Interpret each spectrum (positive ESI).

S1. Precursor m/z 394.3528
**main peaks (20-100%)** 195.1226 [C8H19O5+] 89.0597 133.0859 377.3262 [C21H45O5+ (NH3 lost)]
**other peaks (0-20%)** 85.1012 [C6H13+] 177.1122 107.0702 [C4H11O3+] 151.0966 [C6H15O4+] 81.0700 121.1014
Annotation: Likely formula C21H44O5 ([M+NH4]+, ion C21H48NO5+). Class: Organooxygen compounds. Confidence 0.95. Elutes at 11.0 min.
Candidates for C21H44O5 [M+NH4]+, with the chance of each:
  2-[2-[2-(2-tridecoxyethoxy)ethoxy]ethoxy]ethanol, CCCCCCCCCCCCCOCCOCCOCCOCCO: 0.13
  2-[2-[2-(2-tridecan-7-yloxyethoxy)ethoxy]ethoxy]ethanol, CCCCCCC(CCCCCC)OCCOCCOCCOCCO: 0.06
  CCCCCCCCCCCC(C)OCCOCCOCCOCCO (in silico): 0.04
  none of these: 0.77

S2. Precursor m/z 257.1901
**main peaks (20-100%)** 257.1896 [C18H25O+ precursor]
**other peaks (0-20%)** 157.1011 [C12H13+] 199.1481 [C15H19+ (C3H6O lost)] 197.1326 [C15H17+ (C3H8O lost)] 173.1324 [C13H17+ (C5H8O lost)] 183.1165 [C14H15+ (C4H10O lost)] 121.1011 201.1273 [C14H17O+ (C4H8 lost)] 239.1795 [C18H23+ (H2O lost)] 171.1167 [C13H15+ (C5H10O lost)]
Annotation: Composition C18H25O+; not identified further. Class: Prenol lipids. Confidence 1.00. Elutes at 10.8 min.

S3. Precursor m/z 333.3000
**main peaks (20-100%)** 89.0598 151.0966 [C6H15O4+] 85.1013 [C6H13+] 133.0858
**other peaks (0-20%)** 301.2167 273.2214 81.0700 [C6H9+] 123.0804 [C8H11O+] 315.2322 109.1011 [C8H13+]
Annotation: Likely formula C19H40O4 ([M+H]+, ion C19H41O4+). Class: Organooxygen compounds. Confidence 0.95. Elutes at 11.0 min.
Candidates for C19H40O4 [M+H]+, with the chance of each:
  2-[2-(2-tridecoxyethoxy)ethoxy]ethanol, CCCCCCCCCCCCCOCCOCCOCCO: 0.51
  none of these: 0.49

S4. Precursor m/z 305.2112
**main peaks (20-100%)** 121.1010 273.1847 [C18H25O2+ (CH4O lost)] 125.0960 [C8H13O+] 89.0597 119.0854 [C9H11+] 81.0700 [C6H9+] 97.1011 [C7H13+] 131.0854 [C10H11+] 147.0803 [C10H11O+] 123.1166 [C9H15+]
Annotation: Composition C19H29O3+; not identified further. Confidence 1.00. Elutes at 10.7 min.

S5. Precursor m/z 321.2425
**main peaks (20-100%)** 321.2420 [C20H33O3+ precursor] 219.1380 [C14H19O2+] 163.0752 [C10H11O2+] 233.1536 [C15H21O2+ (C5H12O lost)] 289.1802 303.2314 [C20H31O2+ (H2O lost)] 95.0855 [C7H11+] 121.1011 107.0855 [C8H11+] 109.1011 [C8H13+]
Annotation: Composition C20H33O3+; not identified further. Confidence 1.00. Elutes at 10.7 min.

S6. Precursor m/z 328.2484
**main peaks (20-100%)** 130.0863 310.2381 [C18H32NO3+ (H2O lost)]
**other peaks (0-20%)** 125.0961 [C8H13O+] 328.2474 [C18H34NO4+ precursor] 95.0855 [C7H11+] 250.2166 [C16H28NO+ (C2H6O3 lost)] 81.0701 [C6H9+] 107.0856 [C8H11+] 121.1012 128.0706
Annotation: Composition C18H34NO4+; not identified further. Confidence 1.00. Elutes at 10.2 min.

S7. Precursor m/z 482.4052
**main peaks (20-100%)** 89.0598 133.0859 283.1751 [C12H27O7+] 465.3785 [C25H53O7+ (NH3 lost)] 177.1122
**other peaks (0-20%)** 85.1013 [C6H13+] 107.0855 [C8H11+] 95.0855 [C7H11+] 81.0700 [C6H9+] 109.1011 [C8H13+]
Annotation: Likely formula C25H52O7 ([M+NH4]+, ion C25H56NO7+). Class: Organooxygen compounds. Confidence 0.95. Elutes at 11.0 min.
Candidates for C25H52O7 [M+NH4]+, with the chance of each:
  CCCCCCCCCCCCCOCCOCCOCCOCCOCCOCCO: 0.30
  CC(C)CCCCCCCCCCOCCOCCOCCOCCOCCOCCO: 0.09
  none of these: 0.61

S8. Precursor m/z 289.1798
**main peaks (20-100%)** 289.1797 [C18H25O3+ precursor] 271.1692 [C18H23O2+ (H2O lost)] 95.0855 [C7H11+] 107.0855 [C8H11+] 119.0855 [C9H11+] 271.2051 229.1589 [C16H21O+ (C2H4O2 lost)] 133.1011 [C10H13+] 81.0700 [C6H9+] 105.0698 [C8H9+]
Annotation: Composition C18H25O3+; not identified further. Confidence 1.00. Elutes at 10.3 min.

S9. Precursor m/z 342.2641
**main peaks (20-100%)** 293.2109 [C18H29O3+ (CH7NO lost)] 86.0965 [C5H12N+] 146.1175 [C7H16NO2+] 324.3261 121.0648 [C8H9O+]
**other peaks (0-20%)** 95.0855 [C7H11+] 163.1116 [C11H15O+] 324.2529 [C19H34NO3+ (H2O lost)] 81.0700 [C6H9+] 264.2319 [C17H30NO+ (C2H6O3 lost)]
Annotation: Ion formula probably C19H36NO4+. Confidence 0.90. Elutes at 10.3 min.

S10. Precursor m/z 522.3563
**main peaks (20-100%)** 184.0733 [C5H15NO4P+] 236.1493
**other peaks (0-20%)** 504.3683 86.0965 [C5H12N+] 144.1019 [C7H14NO2+] 124.9998 [C2H6O4P+] 95.0856
Annotation: Composition C26H53NO7P+; not identified further. Class: Glycerophospholipids. Confidence 1.00. Elutes at 10.3 min.

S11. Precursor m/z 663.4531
**main peaks (20-100%)** 495.2662 [C30H40O4P+] 439.2037 [C26H32O4P+] 551.3284 [C34H48O4P+] 383.1413 [C22H24O4P+] 607.3925 [C38H56O4P+ (C4H8 lost)]
**other peaks (0-20%)** 327.0792 663.4462 [C42H64O4P+ precursor] 133.1010 149.0962 119.0852
Annotation: Level 3: C42H63O4P | [M+H]+ | Tris(2,4-di-tert-butylphenyl)phosphate or isomer | CC(C)(C)c1ccc(OP(=O)(Oc2ccc(C(C)(C)C)cc2C(C)(C)C)Oc2ccc(C(C)(C)C)cc2C(C)(C)C)c(C(C)(C)C)c1. Belongs to Organic acids and derivatives > Organic phosphoric acids and derivatives. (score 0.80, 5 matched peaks). Elutes at 11.2 min.

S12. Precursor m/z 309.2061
**main peaks (20-100%)** 115.0389 [C5H7O3+] 221.1172 [C13H17O3+ (C5H12O lost)] 193.1222 [C12H17O2+] 175.1117 [C12H15O+] 253.1433 [C14H21O4+ (C4H8 lost)]
**other peaks (0-20%)** 133.1011 [C10H13+] 95.0855 [C7H11+] 291.1952 [C18H27O3+ (H2O lost)] 85.0285 [C4H5O2+] 121.1011
Annotation: Composition C18H29O4+; not identified further. Confidence 1.00. Elutes at 10.3 min.

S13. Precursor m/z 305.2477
**main peaks (20-100%)** 125.0960 [C8H13O+] 273.1848 97.1012 [C7H13+] 119.0855 [C9H11+] 203.1275 147.0803 [C10H11O+] 131.0855 [C10H11+] 81.0700 [C6H9+] 107.0855 [C8H11+] 145.1011 [C11H13+]
Annotation: Composition C20H33O2+; not identified further. Confidence 1.00. Elutes at 10.7 min.

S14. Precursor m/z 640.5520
**main peaks (20-100%)** 310.2740 [C19H36NO2+] 278.2478 [C18H32NO+] 296.2583 [C18H34NO2+] 622.5411 [C38H72NO5+ (H2O lost)] 604.5292 [C38H70NO4+ (2 H2O lost)]
**other peaks (0-20%)** 114.0550 [C5H8NO2+] 110.0600 [C6H8NO+] 590.5153 [C37H68NO4+ (CH6O2 lost)] 84.0445 [C4H6NO+] 146.0811 [C6H12NO3+]
Annotation: Composition C38H74NO6+; not identified further. Confidence 0.98. Elutes at 11.7 min.

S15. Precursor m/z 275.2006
**main peaks (20-100%)** 275.2002 [C18H27O2+ precursor] 99.0440 [C5H7O2+] 105.0699 [C8H9+] 133.1011 [C10H13+] 119.0855 [C9H11+] 191.1429 [C13H19O+ (C5H8O lost)] 147.1167 [C11H15+] 257.1898 [C18H25O+ (H2O lost)] 159.1168 [C12H15+] 83.0492 [C5H7O+]
Annotation: Composition C18H27O2+; not identified further. Confidence 1.00. Elutes at 10.5 min.

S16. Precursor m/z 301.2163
**main peaks (20-100%)** 301.2162 [C20H29O2+ precursor] 149.0960 [C10H13O+] 119.0854 [C9H11+] 255.2108 [C19H27+ (CH2O2 lost)] 121.1011 81.0700 [C6H9+] 283.2055 [C20H27O+ (H2O lost)] 147.1167 [C11H15+] 145.1011 [C11H13+] 95.0855 [C7H11+]
Annotation: Composition C20H29O2+; not identified further. Confidence 1.00. Elutes at 10.4 min.

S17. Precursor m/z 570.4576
**main peaks (20-100%)** 89.0597 [C4H9O2+] 133.0858 [C6H13O3+]
**other peaks (0-20%)** 85.1013 [C6H13+] 177.1120 [C8H17O4+] 371.2277 [C16H35O9+] 107.0857 [C8H11+] 109.1008 [C8H13+] 117.0908 [C6H13O2+] 119.0858 [C9H11+] 95.0853 [C7H11+]
Annotation: Likely formula C29H60O9 ([M+NH4]+, ion C29H64NO9+). Class: Organooxygen compounds. Confidence 0.94. Elutes at 11.0 min.
Candidates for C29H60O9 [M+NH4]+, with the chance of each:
  CCCCCCCCCCCCCOCCOCCOCCOCCOCCOCCOCCOCCO: 0.30
  CC(C)CCCCCCCCCCOCCOCCOCCOCCOCCOCCOCCOCCO: 0.07
  none of these: 0.63

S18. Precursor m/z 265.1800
**main peaks (20-100%)** 233.1537 [C15H21O2+ (CH4O lost)] 265.1800 [C16H25O3+ precursor] 187.1481 [C14H19+ (C2H6O3 lost)]
**other peaks (0-20%)** 177.0910 [C11H13O2+ (C5H12O lost)] 131.0856 [C10H11+] 145.1012 [C11H13+] 159.1169 [C12H15+] 205.1587 [C14H21O+ (C2H4O2 lost)] 229.1952 173.1325 [C13H17+ (C3H8O3 lost)]
Annotation: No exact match. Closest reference: a known compound, COC(=O)C1=CC(O)C23OC1CC2(C)CCC(C(C)C)O3 ([M+H-2H2O]+ 261.1485), shifted by +4.0313 (+H4). That gives C16H25O3+. Treat the relationship as a lead only. Elutes at 10.3 min.

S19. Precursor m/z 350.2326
**main peaks (20-100%)** 165.1273 [C11H17O+] 107.0855 [C8H11+] 85.0648 [C5H9O+] 95.0491 [C6H7O+] 109.0648 [C7H9O+] 135.0803 [C9H11O+] 109.1011 [C8H13+] 147.1166 [C11H15+] 83.0856 [C6H11+] 81.0700 [C6H9+]
Annotation: Likely formula C20H28O4 ([M+NH4]+, ion C20H32NO4+). Confidence 0.99. Elutes at 10.4 min.

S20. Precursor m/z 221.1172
**main peaks (20-100%)** 161.0960 [C11H13O+ (C2H4O2 lost)] 165.0545 [C9H9O3+ (C4H8 lost)] 221.1172 [C13H17O3+ precursor] 179.1065 [C11H15O2+ (C2H2O lost)] 175.1116 [C12H15O+ (CH2O2 lost)] 203.1063 [C13H15O2+ (H2O lost)]
**other peaks (0-20%)** 137.0595 [C8H9O2+ (C5H8O lost)] 193.1221 [C12H17O2+ (CO lost)] 133.1011 105.0699
Annotation: Composition C13H17O3+; not identified further. Confidence 1.00. Elutes at 10.4 min.

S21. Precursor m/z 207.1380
**main peaks (20-100%)** 207.1379 [C13H19O2+ precursor] 119.0491 [C8H7O+ (C5H12O lost)] 165.1274 [C11H17O+ (C2H2O lost)]
**other peaks (0-20%)** 191.1066 [C12H15O2+ (CH4 lost)] 137.0597 [C8H9O2+ (C5H10 lost)] 147.1167 [C11H15+ (C2H4O2 lost)] 151.0751 [C9H11O2+ (C4H8 lost)] 119.0858 [C9H11+ (C4H8O2 lost)] 105.0699 [C8H9+] 109.0647 [C7H9O+ (C6H10O lost)]
Annotation: Composition C13H19O2+; not identified further. Confidence 1.00. Elutes at 11.1 min.

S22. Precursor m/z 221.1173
**main peaks (20-100%)** 221.1173 [C13H17O3+ precursor] 109.0648 [C7H9O+] 119.0855 [C9H11+] 161.0960 [C11H13O+ (C2H4O2 lost)] 165.0546 [C9H9O3+ (C4H8 lost)] 137.0597 [C8H9O2+ (C5H8O lost)] 165.0910 [C10H13O2+ (C3H4O lost)] 133.1013 [C10H13+ (C3H4O3 lost)] 147.1169 [C11H15+ (C2H2O3 lost)] 107.0854 [C8H11+]
Annotation: Composition C13H17O3+; not identified further. Confidence 1.00. Elutes at 10.2 min.

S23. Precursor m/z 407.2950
**main peaks (20-100%)** 407.2936 [C28H39O2+ precursor]
**other peaks (0-20%)** 95.0855 [C7H11+] 81.0700 [C6H9+] 281.1535 [C19H21O2+] 107.0856 [C8H11+] 109.1014 [C8H13+] 123.1164 [C9H15+] 83.0855 [C6H11+] 105.0699 [C8H9+] 119.0854 [C9H11+]
Annotation: Ion formula probably C28H39O2+. Confidence 0.59. Elutes at 11.4 min.

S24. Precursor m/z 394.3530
**main peaks (20-100%)** 89.0598 195.1227 [C8H19O5+] 133.0859 377.3262 [C21H45O5+ (NH3 lost)]
**other peaks (0-20%)** 85.1013 [C6H13+] 177.1121 117.0546 [C5H9O3+] 107.0703 [C4H11O3+] 151.0965 [C6H15O4+] 271.2631
Annotation: Likely formula C21H44O5 ([M+NH4]+, ion C21H48NO5+). Class: Organooxygen compounds. Confidence 0.94. Elutes at 11.1 min.
Candidates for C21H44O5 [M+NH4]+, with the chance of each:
  2-[2-[2-(2-tridecoxyethoxy)ethoxy]ethoxy]ethanol, CCCCCCCCCCCCCOCCOCCOCCOCCO: 0.13
  2-[2-[2-(2-tridecan-7-yloxyethoxy)ethoxy]ethoxy]ethanol, CCCCCCC(CCCCCC)OCCOCCOCCOCCO: 0.06
  CCCCCCCCCCCC(C)OCCOCCOCCOCCO (in silico): 0.04
  none of these: 0.77

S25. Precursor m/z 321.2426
**main peaks (20-100%)** 289.2161 [C19H29O2+ (CH4O lost)] 113.0960 [C7H13O+] 95.0855 [C7H11+] 321.2411 [C20H33O3+ precursor] 261.2211 [C18H29O+ (C2H4O2 lost)]
**other peaks (0-20%)** 177.1272 [C12H17O+] 107.0855 [C8H11+] 163.1116 [C11H15O+] 119.0855 [C9H11+] 303.2321 [C20H31O2+ (H2O lost)]
Annotation: Composition C20H33O3+; not identified further. Confidence 1.00. Elutes at 11.0 min.

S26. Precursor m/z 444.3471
**main peaks (20-100%)** 147.1168 [C11H15+] 107.0856 [C8H11+] 93.0699 [C7H9+] 95.0855 [C7H11+] 119.0855 [C9H11+] 133.1012 [C10H13+] 121.1014 109.1013 [C8H13+] 81.0701 [C6H9+] 105.0701 [C8H9+]
Annotation: Composition C28H46NO3+; not identified further. Confidence 0.99. Elutes at 11.2 min.

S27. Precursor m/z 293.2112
**main peaks (20-100%)** 219.1379 [C14H19O2+ (C4H10O lost)] 85.0648 [C5H9O+] 293.2109 [C18H29O3+ precursor]
**other peaks (0-20%)** 261.1485 275.2005 [C18H27O2+ (H2O lost)] 177.0910 [C11H13O2+] 95.0855 [C7H11+] 107.0854 [C8H11+] 81.0700 [C6H9+] 121.1011
Annotation: Composition C18H29O3+; not identified further. Confidence 1.00. Elutes at 10.5 min.

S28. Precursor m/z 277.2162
**main peaks (20-100%)** 95.0855 [C7H11+] 113.0960 [C7H13O+] 277.2131 [C18H29O2+ precursor] 109.1011 [C8H13+] 259.2055 [C18H27O+ (H2O lost)] 107.0855 [C8H11+] 185.1322 121.1011 93.0698 [C7H9+] 241.1949 [C18H25+ (2 H2O lost)]
Annotation: Composition C18H29O2+; not identified further. Confidence 1.00. Elutes at 10.5 min.

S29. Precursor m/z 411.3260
**main peaks (20-100%)** 393.3159 [C28H41O+ (H2O lost)] 173.0962 [C12H13O+] 175.1119 [C12H15O+] 411.3314 95.0857 [C7H11+] 109.1013 [C8H13+] 107.0855 [C8H11+] 81.0700 [C6H9+]
**other peaks (0-20%)** 149.1326 [C11H17+] 187.1119 [C13H15O+]
Annotation: Composition C28H43O2+; not identified further. Class: Steroids and steroid derivatives. Confidence 1.00. Elutes at 11.4 min.

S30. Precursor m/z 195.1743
**main peaks (20-100%)** 195.1742 [C13H23O+ precursor]
**other peaks (0-20%)** 97.0648 [C6H9O+ (C7H14 lost)] 111.0804 [C7H11O+ (C6H12 lost)] 125.0960 [C8H13O+ (C5H10 lost)] 107.0855 [C8H11+ (C5H12O lost)] 95.0855 [C7H11+] 83.0492 [C5H7O+] 93.0699 [C7H9+] 121.1011 81.0700 [C6H9+]
Annotation: Likely formula C13H22O ([M+H]+, ion C13H23O+). Confidence 0.77. Elutes at 10.4 min.
Candidates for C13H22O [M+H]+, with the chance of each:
  3-octylcyclopent-2-en-1-one, CCCCCCCCC1=CC(=O)CC1: 0.14
  3-heptylcyclohex-2-en-1-one, CCCCCCCC1=CC(=O)CCC1: 0.07
  2-octylcyclopent-2-en-1-one, CCCCCCCCC1=CCCC1=O: 0.05
  4-heptylcyclohex-3-en-1-one, CCCCCCCC1=CCC(=O)CC1: 0.03
  none of these: 0.71

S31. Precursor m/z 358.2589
**main peaks (20-100%)** 86.0964 [C5H12N+] 298.2375 [C17H32NO3+ (C2H4O2 lost)] 146.1174 [C7H16NO2+]
**other peaks (0-20%)** 149.1324 [C11H17+] 144.1018 [C7H14NO2+] 167.1429 [C11H19O+] 88.0392 [C3H6NO2+] 95.0854 [C7H11+] 81.0700 [C6H9+] 194.1537 [C12H20NO+]
Annotation: Composition C19H36NO5+; not identified further. Class: Carboxylic acids and derivatives. Confidence 0.95. Elutes at 10.3 min.

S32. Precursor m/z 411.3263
**main peaks (20-100%)** 191.1067 [C12H15O2+] 411.3266 [C28H43O2+ precursor] 173.0961 [C12H13O+] 393.3146 [C28H41O+ (H2O lost)] 175.1114 [C12H15O+]
**other peaks (0-20%)** 95.0855 [C7H11+] 109.1012 [C8H13+] 81.0700 [C6H9+] 107.0855 [C8H11+] 83.0856 [C6H11+]
Annotation: Composition C28H43O2+; not identified further. Class: Steroids and steroid derivatives. Confidence 1.00. Elutes at 11.8 min.

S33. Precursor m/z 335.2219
**main peaks (20-100%)** 219.1380 [C14H19O2+]
**other peaks (0-20%)** 335.2205 [C20H31O4+ precursor] 95.0855 [C7H11+] 81.0700 [C6H9+] 303.1953 [C19H27O3+ (CH4O lost)] 107.0855 [C8H11+] 147.1168 [C11H15+] 119.0855 [C9H11+] 85.0649 [C5H9O+] 121.1010
Annotation: Composition C20H31O4+; not identified further. Confidence 1.00. Elutes at 10.7 min.

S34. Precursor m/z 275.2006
**main peaks (20-100%)** 275.2002 [C18H27O2+ precursor] 147.1167 [C11H15+] 119.0855 [C9H11+] 105.0698 [C8H9+] 121.1011 95.0854 [C7H11+] 99.0440 [C5H7O2+] 133.1010 [C10H13+] 159.1167 [C12H15+] 257.1897 [C18H25O+ (H2O lost)]
Annotation: Composition C18H27O2+; not identified further. Class: Fatty Acyls. Confidence 1.00. Elutes at 10.6 min.

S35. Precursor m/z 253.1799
**main peaks (20-100%)** 151.0754 [C9H11O2+] 221.1536 [C14H21O2+ (CH4O lost)] 137.0597 [C8H9O2+] 123.0804 [C8H11O+] 253.1800 [C15H25O3+ precursor] 109.0648 [C7H9O+] 193.1585 [C13H21O+ (C2H4O2 lost)]
**other peaks (0-20%)** 95.0855 [C7H11+] 109.1012 [C8H13+] 235.1693 [C15H23O2+ (H2O lost)]
Annotation: Composition C15H25O3+; not identified further. Confidence 1.00. Elutes at 10.3 min.

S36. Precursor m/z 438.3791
**main peaks (20-100%)** 89.0598 133.0859 239.1489 [C10H23O6+]
**other peaks (0-20%)** 85.1013 [C6H13+] 421.3527 [C23H49O6+ (NH3 lost)] 177.1122 151.0963 [C6H15O4+] 107.0702 [C4H11O3+] 195.1225 117.0911
Annotation: Likely formula C23H48O6 ([M+NH4]+, ion C23H52NO6+). Class: Organooxygen compounds. Confidence 0.98. Elutes at 11.1 min.
Candidates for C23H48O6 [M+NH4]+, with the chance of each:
  2-[2-[2-[2-(2-tridecoxyethoxy)ethoxy]ethoxy]ethoxy]ethanol, CCCCCCCCCCCCCOCCOCCOCCOCCOCCO: 0.30
  none of these: 0.70

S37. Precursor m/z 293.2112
**main peaks (20-100%)** 293.2109 [C18H29O3+ precursor] 121.0647 [C8H9O+]
**other peaks (0-20%)** 219.1382 [C14H19O2+ (C4H10O lost)] 275.2005 [C18H27O2+ (H2O lost)] 263.1640 [C16H23O3+ (C2H6 lost)] 177.1273 [C12H17O+] 219.1732 149.0961 [C10H13O+] 107.0855 [C8H11+] 181.0858 [C10H13O3+]
Annotation: Composition C18H29O3+; not identified further. Confidence 1.00. Elutes at 10.3 min.

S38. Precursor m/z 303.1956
**main peaks (20-100%)** 303.1951 [C19H27O3+ precursor] 109.1012 [C8H13+] 121.1011 151.1117 [C10H15O+] 81.0700 [C6H9+] 119.0855 [C9H11+] 95.0855 [C7H11+] 133.1011 [C10H13+] 107.0856 [C8H11+] 213.1273 [C15H17O+ (C4H10O2 lost)]
Annotation: Composition C19H27O3+; not identified further. Confidence 1.00. Elutes at 10.3 min.

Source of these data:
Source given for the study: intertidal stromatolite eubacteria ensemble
Mass spectrometer: Q Exactive
Setting: stromatolite barrage pool
Method: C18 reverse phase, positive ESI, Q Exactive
Site: S2
Material: pool water (dissolved organic matter)
Study: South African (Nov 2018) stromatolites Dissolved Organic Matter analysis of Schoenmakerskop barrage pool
